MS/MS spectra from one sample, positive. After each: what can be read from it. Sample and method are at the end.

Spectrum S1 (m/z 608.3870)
strong (>30%): 89.0599 [C4H9O2+] 133.0861 [C6H13O3+]
medium (5-30%): 86.0966 87.0443 [C4H7O2+] 177.1124 [C8H17O4+]
weak (<5%): 70.0655 72.0812 90.0631 131.0704 [C6H11O3+] 134.0894 221.1394 447.3486
Annotation: Ion formula C26H58NO14+; adduct and structure open. Likely class: Organooxygen compounds. Estimated probability 0.99. RT = 2.5 min

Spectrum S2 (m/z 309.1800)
strong (>30%): 83.0858 [C6H11+] 126.0915 [C7H12NO+] 166.0865 [C9H12NO2+] 291.1699 [C16H23N2O3+ loss of H2O]
medium (5-30%): 55.0548 [C4H7+] 127.0949 139.0503 [C6H7N2O2+] 151.0755 [C9H11O2+] 292.1765 [C16H24N2O3+•] 309.1801 [C16H25N2O4+ (precursor)]
weak (<5%): 71.0859 [C5H11+] 74.0240 84.0890 86.0967 99.0805 138.0913 158.1177 164.0706 165.0746 167.0900 184.0971 191.1066 219.1384 [C14H19O2+ loss of C2H6N2O2]
Annotation: Formula C16H24N2O4 ([M+H]+), rings plus double bonds: 6. No structure assigned. RT = 2.6 min

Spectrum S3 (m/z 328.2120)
strong (>30%): 86.0967 89.0598 133.0860 155.0857 [C12H11+] 211.1482 [C16H19+] 229.1589 [C16H21O+ loss of CH9NO4] 257.1533 [C17H21O2+ loss of H9NO3] 275.1642 [C17H23O3+ loss of 2 H2O + NH3]
medium (5-30%): 70.0655 72.0810 73.0286 [C3H5O2+] 80.0547 81.0700 [C6H9+] 84.0810 95.0855 [C7H11+] 98.9843 102.0674 107.0857 [C8H11+] 119.0856 [C9H11+] 120.0807 131.0850 [C10H11+] 145.1009 [C11H13+] 147.0802 [C10H11O+] 159.1167 [C12H15+] 173.0960 [C12H13O+] 177.1123 183.1164 [C14H15+] 191.0549 201.1643 [C15H21+] 212.1522 230.1618 247.1695 [C16H23O2+ loss of CH7NO3] 265.1576 283.1703 293.1736 [C17H25O4+ loss of H2O + NH3] 311.1973
Annotation: Ion formula C17H30NO5+; adduct and structure open. Estimated probability 0.93. RT = 2.6 min

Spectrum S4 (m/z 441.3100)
strong (>30%): 70.0655 [C4H8N+] 86.0966 [C5H12N+] 229.1550 [C11H21N2O3+]
medium (5-30%): 72.0812 [C4H10N+] 84.0809 [C5H10N+] 120.0809 [C8H10N+] 129.1022 [C6H13N2O+] 166.0865 [C9H12NO2+] 185.1652 [C10H21N2O+] 213.1603 [C11H21N2O2+] 215.1398 [C10H19N2O3+] 230.1580
weak (<5%): 71.0689 74.0604 84.0446 [C4H6NO+] 87.0999 104.0529 110.0715 116.0707 [C5H10NO2+] 132.1019 136.0759 183.1496 230.1294 231.1133
Annotation: Likely formula C22H40N4O5 ([M+H]+, ion C22H41N4O5+). Estimated probability 0.97. RT = 2.6 min

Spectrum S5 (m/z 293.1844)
strong (>30%): 168.1021 [C9H14NO2+]
medium (5-30%): 55.0548 [C4H7+] 70.0656 [C4H8N+] 72.0812 [C4H10N+] 83.0859 [C6H11+] 84.0810 [C5H10N+] 86.0966 [C5H12N+] 107.0494 [C7H7O+] 108.0809 [C7H10N+] 119.0857 [C9H11+] 120.0810 [C8H10N+] 121.0649 [C8H9O+] 121.1015 [C9H13+] 126.0913 [C7H12NO+] 150.0913 [C9H12NO+] 169.1061 229.1589 275.1280 275.1729 293.1848 [C16H25N2O3+ (precursor)]
weak (<5%): 81.0702 [C6H9+] 87.0442 95.0856 [C7H11+] 109.1014 [C8H13+] 123.1164 133.0650 147.0803 149.0957 151.0762 151.0949 194.1178 [C11H16NO2+ loss of C5H9NO] 211.1126 211.1485 229.1241 230.1631
Annotation: Ion formula C16H25N2O3+; adduct and structure open. Estimated probability 0.90. RT = 2.6 min

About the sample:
Source: Rattus norvegicus
Acquired on: Q Exactive
This injection: material: feces
Project: ONR RatStudy
Keywords: Sleep Deprivation
